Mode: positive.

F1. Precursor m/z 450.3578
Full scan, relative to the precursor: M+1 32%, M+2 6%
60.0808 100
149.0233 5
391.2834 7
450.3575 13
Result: The ion is C27H48NO4+. Estimated probability 0.97. It comes off at 1341 s. Collision energy 21.

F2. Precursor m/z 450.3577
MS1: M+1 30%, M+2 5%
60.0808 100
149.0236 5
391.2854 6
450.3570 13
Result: The ion is C27H48NO4+. Estimated probability 0.97. It comes off at 1315 s. Collision energy 21.

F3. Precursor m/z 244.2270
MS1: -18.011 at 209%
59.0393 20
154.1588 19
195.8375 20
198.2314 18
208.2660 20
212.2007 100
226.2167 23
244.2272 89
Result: Peaks explained: 226.2167 C14H28NO+, 212.2007 C13H26NO+, 154.1588 C10H20N+. The ion is C14H30NO2+. Estimated probability 0.93. It comes off at 1341 s. Collision energy 21.

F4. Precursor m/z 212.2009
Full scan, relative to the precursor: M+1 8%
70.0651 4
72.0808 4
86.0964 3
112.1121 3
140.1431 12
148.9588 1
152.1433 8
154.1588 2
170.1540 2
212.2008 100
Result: The ion is C13H26NO+. Estimated probability 0.99. It comes off at 1322 s. Collision energy 21.

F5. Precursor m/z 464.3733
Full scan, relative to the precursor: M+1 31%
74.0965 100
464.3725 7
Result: Ion formula probably C28H50NO4+. Estimated probability 0.78. It comes off at 1332 s. Collision energy 21.

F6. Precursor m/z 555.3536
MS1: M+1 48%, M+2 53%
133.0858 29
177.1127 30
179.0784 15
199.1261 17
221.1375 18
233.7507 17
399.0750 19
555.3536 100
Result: Unassigned. It comes off at 1340 s. Collision energy 21.

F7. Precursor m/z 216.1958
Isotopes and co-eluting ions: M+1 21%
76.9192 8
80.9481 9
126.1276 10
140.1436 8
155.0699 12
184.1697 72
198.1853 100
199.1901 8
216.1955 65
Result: Ion C12H26NO2+, likely [M+H]+ of C12H25NO2; structure open. Estimated probability 0.89. It comes off at 1338 s. Collision energy 21.

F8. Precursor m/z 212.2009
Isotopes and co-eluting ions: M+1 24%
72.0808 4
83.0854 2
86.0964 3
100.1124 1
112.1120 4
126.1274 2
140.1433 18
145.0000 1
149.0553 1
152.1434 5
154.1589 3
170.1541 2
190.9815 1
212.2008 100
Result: The ion is C13H26NO+. Estimated probability 0.99. It comes off at 1339 s. Collision energy 21.

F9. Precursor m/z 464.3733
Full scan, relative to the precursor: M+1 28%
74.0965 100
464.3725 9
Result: Ion formula probably C28H50NO4+. Estimated probability 0.78. It comes off at 1324 s. Collision energy 21.

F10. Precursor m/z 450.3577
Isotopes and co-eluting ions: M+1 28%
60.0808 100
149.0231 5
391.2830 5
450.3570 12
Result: The ion is C27H48NO4+. Estimated probability 0.97. It comes off at 1332 s. Collision energy 21.

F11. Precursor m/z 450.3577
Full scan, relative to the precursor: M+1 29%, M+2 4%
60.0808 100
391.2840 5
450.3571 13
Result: The ion is C27H48NO4+. Estimated probability 0.97. It comes off at 1324 s. Collision energy 21.

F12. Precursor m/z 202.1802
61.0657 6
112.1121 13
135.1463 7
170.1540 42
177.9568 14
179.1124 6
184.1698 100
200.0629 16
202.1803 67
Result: Ion C11H24NO2+, likely [M+H]+ of C11H23NO2; structure open. Estimated probability 0.96. It comes off at 1330 s. Collision energy 21.
Candidates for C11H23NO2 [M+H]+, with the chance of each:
11-aminoundecanoicacid, NCCCCCCCCCCC(=O)O, p=0.11
something else, p=0.89

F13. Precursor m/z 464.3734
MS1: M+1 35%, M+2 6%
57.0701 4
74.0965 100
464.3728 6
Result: Assigned ions: 74.0965 C4H12N+, 57.0701 C4H9+. Ion formula probably C28H50NO4+. Estimated probability 0.71. It comes off at 1341 s. Collision energy 21.

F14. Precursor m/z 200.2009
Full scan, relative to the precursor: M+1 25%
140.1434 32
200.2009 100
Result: The ion is C12H26NO+. Estimated probability 1.00. It comes off at 1318 s. Collision energy 21.

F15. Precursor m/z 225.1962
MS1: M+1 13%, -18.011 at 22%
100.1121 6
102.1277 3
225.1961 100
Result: Fragments: 102.1277 C6H16N+, 100.1121 C6H14N+. Best structure, with high confidence: Dicyclohexylurea, O=C(NC1CCCCC1)NC1CCCCC1 (C13H24N2O, [M+H]+). Likely class: Organic carbonic acids and derivatives. Estimated probability 0.92. It comes off at 1320 s. Collision energy 21.
Candidates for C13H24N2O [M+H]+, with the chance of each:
Dicyclohexylurea, O=C(NC1CCCCC1)NC1CCCCC1, p=0.92
something else, p=0.08

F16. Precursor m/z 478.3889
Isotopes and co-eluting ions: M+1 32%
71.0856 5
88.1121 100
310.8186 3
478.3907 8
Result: Fragments: 88.1121 C5H14N+, 71.0856 C5H11+. The ion is C29H52NO4+. Likely class: Steroids and steroid derivatives. Estimated probability 0.92. It comes off at 1327 s. Collision energy 21.

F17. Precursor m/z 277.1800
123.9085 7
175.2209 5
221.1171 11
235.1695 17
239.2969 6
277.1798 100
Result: Fragments: 235.1695 C15H23O2+, 221.1171 C13H17O3+. The ion is C17H25O3+. Estimated probability 0.93. It comes off at 1334 s. Collision energy 21.

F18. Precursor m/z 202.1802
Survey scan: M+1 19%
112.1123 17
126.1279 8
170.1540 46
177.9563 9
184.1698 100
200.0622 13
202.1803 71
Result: Ion C11H24NO2+, likely [M+H]+ of C11H23NO2; structure open. Estimated probability 0.97. It comes off at 1339 s. Collision energy 21.
Candidates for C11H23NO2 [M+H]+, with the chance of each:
11-aminoundecanoicacid, NCCCCCCCCCCC(=O)O, p=0.11
something else, p=0.89

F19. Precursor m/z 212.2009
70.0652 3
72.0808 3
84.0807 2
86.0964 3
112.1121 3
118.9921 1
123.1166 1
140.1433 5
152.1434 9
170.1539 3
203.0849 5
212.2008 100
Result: Fragment formulas: 152.1434 C10H18N+, 140.1433 C9H18N+. The ion is C13H26NO+. Estimated probability 0.99. It comes off at 1313 s. Collision energy 21.

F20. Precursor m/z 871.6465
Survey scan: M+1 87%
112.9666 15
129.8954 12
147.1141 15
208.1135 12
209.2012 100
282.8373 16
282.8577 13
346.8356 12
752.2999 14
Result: Unassigned. It comes off at 1329 s. Collision energy 21.

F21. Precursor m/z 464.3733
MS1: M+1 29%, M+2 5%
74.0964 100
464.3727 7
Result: Ion formula probably C28H50NO4+. Estimated probability 0.78. It comes off at 1315 s. Collision energy 21.

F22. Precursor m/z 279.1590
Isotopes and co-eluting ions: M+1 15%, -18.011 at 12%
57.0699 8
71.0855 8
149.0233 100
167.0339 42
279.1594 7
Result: Peaks explained: 167.0339 C8H7O4+, 149.0233 C8H5O3+. The ion is C16H23O4+. Likely class: Benzene and substituted derivatives. Estimated probability 1.00. It comes off at 1319 s. Collision energy 21.

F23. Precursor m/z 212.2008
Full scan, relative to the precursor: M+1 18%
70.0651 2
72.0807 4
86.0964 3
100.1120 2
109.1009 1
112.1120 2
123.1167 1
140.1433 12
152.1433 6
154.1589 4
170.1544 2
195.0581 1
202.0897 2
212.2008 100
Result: The ion is C13H26NO+. Estimated probability 0.99. It comes off at 1330 s. Collision energy 21.

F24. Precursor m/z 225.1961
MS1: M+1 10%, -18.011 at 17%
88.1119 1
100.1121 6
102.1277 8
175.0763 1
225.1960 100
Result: Assigned ions: 102.1277 C6H16N+, 100.1121 C6H14N+, 88.1119 C5H14N+. Best structure, with high confidence: Dicyclohexylurea, O=C(NC1CCCCC1)NC1CCCCC1 (C13H24N2O, [M+H]+). Estimated probability 0.92. It comes off at 1311 s. Collision energy 21.
Candidates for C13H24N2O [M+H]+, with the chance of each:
Dicyclohexylurea, O=C(NC1CCCCC1)NC1CCCCC1, p=0.92
something else, p=0.08

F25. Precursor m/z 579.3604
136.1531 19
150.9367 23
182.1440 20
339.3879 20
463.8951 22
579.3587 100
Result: Unknown. It comes off at 1320 s. Collision energy 21.

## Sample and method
Source: Homo sapiens; human cytomegalovirus
Mass spectrometer: Thermo Orbitrap Exploris 240
This injection: strain: primary human foreskin fibroblasts (HFF); method: positive mode, reversed phase C18; treatment: HCMV infection with phosphonoacetic acid; material: cultured primary fibroblast cells; time: 72 hours post infection; dose: 100 ug/mL
Title: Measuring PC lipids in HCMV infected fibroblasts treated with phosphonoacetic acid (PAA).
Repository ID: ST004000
